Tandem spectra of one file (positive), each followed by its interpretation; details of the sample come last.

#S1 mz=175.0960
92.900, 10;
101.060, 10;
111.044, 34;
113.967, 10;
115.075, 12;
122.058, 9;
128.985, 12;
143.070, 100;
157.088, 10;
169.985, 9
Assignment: Likely formula C8H14O4 ([M+H]+, ion C8H15O4+). Retention 3.1 min.
Candidates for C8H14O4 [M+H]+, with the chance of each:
  Dimethyl adipate, COC(=O)CCCCC(=O)OC, p=36%
  something else, p=64%
Peaks:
  101.060 = C5H9O2+ (loss of C3H6O2)
  111.044 = C6H7O2+ (loss of C2H8O2)
  115.075 = C6H11O2+ (loss of C2H4O2)
  143.070 = C7H11O3+ (loss of CH4O)

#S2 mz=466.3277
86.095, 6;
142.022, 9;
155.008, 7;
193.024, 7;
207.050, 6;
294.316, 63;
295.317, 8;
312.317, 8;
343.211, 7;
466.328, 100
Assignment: Composition C23H49NO6P+; not identified further. Class: Glycerophospholipids. Retention 8.4 min.
Peaks:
  86.095 = C5H12N+
  193.024 = C6H10O5P+
  294.316 = C20H40N+
  466.328 = precursor

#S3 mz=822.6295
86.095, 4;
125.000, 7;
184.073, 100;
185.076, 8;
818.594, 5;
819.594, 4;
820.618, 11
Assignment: Likely formula C48H88NO7P ([M+H]+, ion C48H89NO7P+). Class: Glycerophospholipids. Retention 12.3 min.
Peaks:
  125.000 = C2H6O4P+
  184.073 = C5H15NO4P+

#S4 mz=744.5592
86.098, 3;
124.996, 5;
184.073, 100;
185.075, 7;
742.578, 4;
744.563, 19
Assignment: Likely formula C41H78NO8P ([M+H]+, ion C41H79NO8P+). Class: Glycerophospholipids. Retention 9.5 min.
Peaks:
  184.073 = C5H15NO4P+

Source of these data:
Acquired on: maXis 4G
Study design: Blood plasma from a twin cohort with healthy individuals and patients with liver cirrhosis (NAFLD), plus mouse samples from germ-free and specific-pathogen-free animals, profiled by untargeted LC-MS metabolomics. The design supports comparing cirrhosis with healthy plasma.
Run type: blank
Study: Nobel twin study blood plasma
Keywords: blood, serum, twins, NAFLD, Cirrhosis
